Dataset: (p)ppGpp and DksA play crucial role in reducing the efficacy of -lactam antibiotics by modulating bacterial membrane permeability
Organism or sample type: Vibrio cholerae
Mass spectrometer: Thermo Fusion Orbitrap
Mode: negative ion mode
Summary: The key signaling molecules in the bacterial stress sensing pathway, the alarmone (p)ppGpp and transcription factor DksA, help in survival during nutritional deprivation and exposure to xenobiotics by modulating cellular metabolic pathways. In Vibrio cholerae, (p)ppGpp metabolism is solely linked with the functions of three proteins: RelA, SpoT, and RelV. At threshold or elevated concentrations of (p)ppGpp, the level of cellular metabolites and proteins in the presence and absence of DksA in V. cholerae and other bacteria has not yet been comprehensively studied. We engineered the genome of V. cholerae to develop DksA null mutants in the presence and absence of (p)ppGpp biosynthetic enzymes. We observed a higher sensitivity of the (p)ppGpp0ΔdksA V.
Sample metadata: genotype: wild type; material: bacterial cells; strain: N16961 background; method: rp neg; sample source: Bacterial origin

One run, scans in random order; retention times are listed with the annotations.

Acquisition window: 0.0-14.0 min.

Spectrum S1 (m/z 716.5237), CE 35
big peaks	255.2328 [C16H31O2-]; 281.2485 [C18H33O2-]
mid-size peaks	253.2172 [C16H29O2-]; 716.5233 [C39H75NO8P- precursor]
small peaks	78.9588; 140.0115; 196.0378; 282.2521; 452.2780
Call: PE 16:0_18:1, C39H76NO8P, [M-H]-; phosphatidylethanolamine by its class-specific fragments. Chain lengths come from the fragments; sn-positions and double-bond positions are open. RT 10.9 min.

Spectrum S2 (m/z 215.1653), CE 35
big peaks	59.0136 [C2H3O2-]
mid-size peaks	61.9880; 100.9332
small peaks	125.8728; 150.0515
Call: Ion formula C12H23O3-; adduct and structure open. Estimated probability 1.00. RT 10.0 min.

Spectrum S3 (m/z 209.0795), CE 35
big peaks	92.9953 [C3H2NaO2-]; 104.9953 [C4H2NaO2-]; 141.0918 [C8H13O2- (loss of CHNaO2)]; 145.0077; 209.0793 [C9H14NaO4- precursor]
mid-size peaks	61.9880; 119.9357; 125.0016; 176.0129; 181.0846 [C8H14NaO3- (loss of CO)]
Call: Ion formula C9H14NaO4-; adduct and structure open. Another ion of the same compound would help confirm this. Estimated probability 0.90. RT 8.4 min.

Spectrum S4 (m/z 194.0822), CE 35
big peaks	194.0820 [C10H12NO3- precursor]
small peaks	104.9286; 130.9922; 149.0605 [C9H9O2- (loss of CH3NO)]; 164.0838; 178.0506 [C9H8NO3- (loss of CH4)]; 179.0585 [C9H9NO3-•]
Call: Ion C10H12NO3-, likely [M-H]- of C10H13NO3; structure open. Estimated probability 1.00. RT 9.7 min.
Ranked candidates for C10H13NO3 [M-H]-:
  2-tert-butyl-4-nitrophenol, CC(C)(C)c1cc([N+](=O)[O-])ccc1O 15%
  something else 85%

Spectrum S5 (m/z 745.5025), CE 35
big peaks	253.2172 [C16H29O2-]
mid-size peaks	281.2485 [C18H33O2-]; 745.5021 [C40H74O10P- precursor]
small peaks	78.9587; 152.9955 [C3H6O5P-]; 171.0061; 417.2411
Call: [M-H]- of PG 16:1_18:1, C40H75O10P (rule-based lipid annotation). RT 10.6 min.

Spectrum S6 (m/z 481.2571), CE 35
big peaks	253.2172 [C16H29O2-]
mid-size peaks	481.2570 [C22H42O9P- precursor]
small peaks	152.9955 [C3H6O5P-]; 254.2205
Call: lysophosphatidylglycerol; LPG 16:1; C22H43O9P; [M-H]-. Double-bond position and branching are not determined. RT 10.7 min.

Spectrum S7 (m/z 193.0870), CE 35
big peaks	193.0868 [C11H13O3- precursor]
small peaks	102.9331; 177.0554 [C10H9O3- (loss of CH4)]; 178.0632 [C10H10O3-•]
Call: Ion C11H13O3-, likely [M-H]- of C11H14O3; structure open. Estimated probability 0.97. RT 9.2 min.

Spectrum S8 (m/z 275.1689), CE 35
big peaks	79.9571; 275.1685 [C14H27O3S- precursor]
mid-size peaks	80.9649 [HO3S-]
small peaks	119.9884
Call: Ion C14H27O3S-, likely [M-H]- of C14H28O3S; structure open. Likely class: Organic sulfonic acids and derivatives. Estimated probability 1.00. RT 10.7 min.
Ranked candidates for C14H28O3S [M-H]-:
  tetradec-1-ene-1-sulfonic acid, CCCCCCCCCCCCC=CS(=O)(=O)O 44%
  something else 56%

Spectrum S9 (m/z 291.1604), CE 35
big peaks	263.1650 [C16H23O3- (loss of CO)]; 291.1600 [C17H23O4- precursor]
mid-size peaks	186.9984; 219.1751 [C15H23O- (loss of C2O3)]
small peaks	160.0887 [C11H12O-•]; 162.1047; 166.9923; 204.9892; 205.1596 [C14H21O- (loss of C3H2O3)]; 235.1700 [C15H23O2- (loss of C2O2)]
Call: Ion C17H23O4-, likely [M-H]- of C17H24O4; structure open. Estimated probability 0.99. RT 9.8 min.
Ranked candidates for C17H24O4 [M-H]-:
  3-(3,5-ditert-butyl-4-hydroxyphenyl)-2-oxopropanoic acid, CC(C)(C)c1cc(CC(=O)C(=O)O)cc(C(C)(C)C)c1O 15%
  something else 85%

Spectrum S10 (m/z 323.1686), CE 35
big peaks	323.1685 [C18H27O3S- precursor]
small peaks	178.9923; 183.0118 [C8H7O3S-]; 184.0193 [C8H8O3S-•]; 198.9983; 209.0275 [C10H9O3S-]; 210.0350 [C10H10O3S-•]; 219.0043; 223.0434 [C11H11O3S-]; 282.9818
Call: Ion formula C18H27O3S-; adduct and structure open. Likely class: Tetralins. Estimated probability 0.99. RT 10.7 min.

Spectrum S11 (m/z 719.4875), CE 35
big peaks	253.2172 [C16H29O2-]
mid-size peaks	255.2335; 719.4839 [C38H72O10P- precursor]
small peaks	152.9958 [C3H6O5P-]; 254.2206; 256.2370; 283.2634 [C18H35O2-]; 284.2673; 393.3120 [C21H46O4P-]; 394.3153
Call: PG 16:0_16:1, C38H73O10P, [M-H]-; phosphatidylglycerol (or its isomer BMP) by its class-specific fragments. Chain lengths come from the fragments; sn-positions and double-bond positions are open. RT 10.2 min.

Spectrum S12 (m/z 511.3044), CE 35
big peaks	283.2641 [C18H35O2-]; 511.3038 [C24H48O9P- precursor]
mid-size peaks	152.9955 [C3H6O5P-]
small peaks	78.9587; 227.0324; 284.2677; 297.1528
Call: Fragments are those of a lysophosphatidylglycerol. Mass fits LPG 18:0, C24H49O9P, as [M-H]-. Branching and the place of the chain on the backbone are not determined. RT 10.4 min.

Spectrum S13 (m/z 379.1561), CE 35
big peaks	311.1685 [C17H27O3S- (loss of CHNaO2)]
mid-size peaks	183.0119 [C8H7O3S-]
small peaks	312.1716
Call: Ion C18H28NaO5S-, likely [M-H+HCOONa]- of C17H28O3S; structure open. Likely class: Benzene and substituted derivatives. Another ion of the same compound would help confirm this. Estimated probability 0.93. RT 10.7 min.

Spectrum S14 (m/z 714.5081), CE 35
big peaks	253.2171 [C16H29O2-]
mid-size peaks	281.2486 [C18H33O2-]; 714.5083 [C39H73NO8P- precursor]
small peaks	61.9879; 78.9587; 140.0116; 478.2936
Call: Fragments are those of a phosphatidylethanolamine. Mass fits PE 16:1_18:1, C39H74NO8P, as [M-H]-. Chain lengths come from the fragments; sn-positions and double-bond positions are open. RT 10.2 min.

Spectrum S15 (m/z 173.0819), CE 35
big peaks	111.0812 [C7H11O- (loss of CH2O3)]
mid-size peaks	83.0497 [C5H7O- (loss of C3H6O3)]; 173.0816 [C8H13O4- precursor]
small peaks	57.0341 [C3H5O-]; 104.9533; 124.0347; 128.8777; 129.0915 [C7H13O2- (loss of CO2)]
Call: [M-H]-, C8H14O4, OC(=O)CCCCCCC(=O)O, Suberic acid [level 2]. Compound class: Fatty Acyls. RT 7.8 min.

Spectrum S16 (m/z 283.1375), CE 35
big peaks	183.0119 [C8H7O3S-]; 283.1372 [C15H23O3S- precursor]
small peaks	58.0083; 61.9880; 89.0241; 100.9335; 103.1266; 176.8621; 184.0200 [C8H8O3S-•]; 220.7861
Call: Ion C15H23O3S-, likely [M-H]- of C15H24O3S; structure open. Likely class: Benzene and substituted derivatives. Estimated probability 0.99. RT 10.1 min.
Ranked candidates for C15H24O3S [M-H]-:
  4-nonan-2-ylbenzenesulfonic acid, CCCCCCCC(C)c1ccc(S(=O)(=O)O)cc1 10%
  4-(4,6-dimethylheptan-2-yl)benzenesulfonic acid, CC(C)CC(C)CC(C)c1ccc(S(=O)(=O)O)cc1 4%
  something else 86%

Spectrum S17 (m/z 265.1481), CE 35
big peaks	96.9598 [HO4S-]; 265.1479 [C12H25O4S- precursor]
Call: [M-H]- of C12H26O4S: Dodecyl sulfate, CCCCCCCCCCCCOS(=O)(=O)O, or an isomer much like it. Likely class: Organic sulfuric acids and derivatives. Estimated probability 0.91. RT 10.4 min.
Ranked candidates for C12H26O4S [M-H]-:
  Dodecyl sulfate, CCCCCCCCCCCCOS(=O)(=O)O 91%
  something else 9%

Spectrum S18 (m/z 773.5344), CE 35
big peaks	281.2485 [C18H33O2-]
mid-size peaks	773.5338 [C42H78O10P- precursor]
small peaks	78.9586; 152.9957 [C3H6O5P-]; 253.2171 [C16H29O2-]; 297.1534
Call: Head-group and chain ions give phosphatidylglycerol (or its isomer BMP): PG 18:1_18:1, C42H79O10P, [M-H]-. RT 10.4 min.

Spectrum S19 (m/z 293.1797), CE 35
big peaks	293.1792 [C14H29O4S- precursor]
mid-size peaks	79.9571; 89.0240 [C3H5O3-]; 96.9598 [HO4S-]; 221.1544 [C14H21O2- (loss of H8O2S)]
small peaks	61.9881; 80.9648 [HO3S-]; 92.9950; 220.1463; 236.1054
Call: Ion formula C14H29O4S-; adduct and structure open. Estimated probability 1.00. RT 10.2 min.

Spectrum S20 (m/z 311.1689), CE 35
big peaks	311.1687 [C17H27O3S- precursor]
mid-size peaks	183.0121 [C8H7O3S-]
small peaks	170.0041; 184.0200 [C8H8O3S-•]; 197.0276
Call: Ion formula C17H27O3S-; adduct and structure open. Likely class: Benzene and substituted derivatives. Estimated probability 1.00. RT 10.8 min.

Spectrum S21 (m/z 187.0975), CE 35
big peaks	125.0969 [C8H13O- (loss of CH2O3)]
mid-size peaks	187.0974 [C9H15O4- precursor]
small peaks	57.0341 [C3H5O-]; 61.9881; 97.0656 [C6H9O- (loss of C3H6O3)]; 123.0813 [C8H11O- (loss of CH2O2 + H2O)]; 141.8678
Call: Ion C9H15O4-, likely [M-H]- of C9H16O4; structure open. Estimated probability 0.89. RT 8.4 min.
Ranked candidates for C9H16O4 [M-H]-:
  Azelaic acid, O=C(O)CCCCCCCC(=O)O 29%
  something else 71%

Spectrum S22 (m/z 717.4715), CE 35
big peaks	253.2172 [C16H29O2-]; 281.2485 [C18H33O2-]
mid-size peaks	255.2328 [C16H31O2-]; 282.2519; 717.4702 [C38H70O10P- precursor]
small peaks	78.9588 [O3P-]; 140.0115; 152.9955 [C3H6O5P-]; 196.0378; 256.2362
Call: Level 3: PG 16:1_16:1 | C38H71O10P | [M-H]-. Chain lengths come from the fragments; sn-positions and double-bond positions are open. RT 10.9 min.

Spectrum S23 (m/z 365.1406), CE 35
big peaks	297.1528 [C16H25O3S- (loss of CHNaO2)]
mid-size peaks	183.0118 [C8H7O3S-]
small peaks	298.1561
Call: Ion C17H26NaO5S-, likely [M-H+HCOONa]- of C16H26O3S; structure open. Likely class: Benzene and substituted derivatives. Another ion of the same compound would help confirm this. Estimated probability 0.93. RT 10.4 min.

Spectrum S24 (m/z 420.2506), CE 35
big peaks	374.2449 [C21H32N3O3- (loss of CH2O2)]
small peaks	375.2480
Call: Ion formula C22H34N3O5-; adduct and structure open. Likely class: Benzene and substituted derivatives. Estimated probability 0.96. RT 9.4 min.

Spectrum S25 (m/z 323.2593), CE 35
big peaks	279.2691 [C19H35O- (loss of CO2)]
mid-size peaks	61.9881; 119.9466; 282.9810
small peaks	116.9954; 178.9922; 216.9888; 254.9859; 261.2586 [C19H33- (loss of CH2O3)]; 280.2725
Call: Ion formula C20H35O3-; adduct and structure open. Estimated probability 0.98. RT 9.6 min.

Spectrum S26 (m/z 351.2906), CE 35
big peaks	307.3004 [C21H39O- (loss of CO2)]
mid-size peaks	266.1509
small peaks	57.0341 [C3H5O-]; 61.9879; 96.9596; 148.1550; 178.8145; 221.1373; 267.1431; 308.3055
Call: Ion formula C22H39O3-; adduct and structure open. Estimated probability 0.93. RT 10.4 min.

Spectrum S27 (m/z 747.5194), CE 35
big peaks	253.2171 [C16H29O2-]; 281.2484 [C18H33O2-]; 747.5151 [C40H76O10P- precursor]
mid-size peaks	152.9955 [C3H6O5P-]; 254.2205; 255.2341; 282.2518; 283.2653
small peaks	78.9588 [O3P-]; 297.1526
Call: PG 16:1_18:0, C40H77O10P, [M-H]-; phosphatidylglycerol (or its isomer BMP) by its class-specific fragments. Chain lengths come from the fragments; sn-positions and double-bond positions are open. RT 10.5 min.

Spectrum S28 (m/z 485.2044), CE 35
big peaks	349.1880 [C17H25N4O4-]; 485.2040 [C24H29N4O7- precursor]
mid-size peaks	192.0664 [C10H10NO3-]; 266.1509 [C13H20N3O3-]; 305.1615 [C15H21N4O3-]
small peaks	100.0400 [C4H6NO2-]; 292.1297 [C14H18N3O4-]; 292.1668 [C15H22N3O3-]; 331.1769 [C17H23N4O3-]; 441.1772 [C22H25N4O6- (loss of C2H4O)]
Call: Ion C24H29N4O7-, likely [M-H]- of C24H30N4O7; structure open. Likely class: Benzene and substituted derivatives. Estimated probability 0.97. RT 8.1 min.
Ranked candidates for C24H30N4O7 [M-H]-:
  CC1OC(c2cccc(O)c2O)=NC1C(=O)NCCCNCCCNC(=O)c1cccc(O)c1O (in silico) 22%
  CC1OC(c2ccc(O)c(O)c2)=NC1C(=O)NCCCNCCCNC(=O)c1cccc(O)c1O 5%
  something else 73%
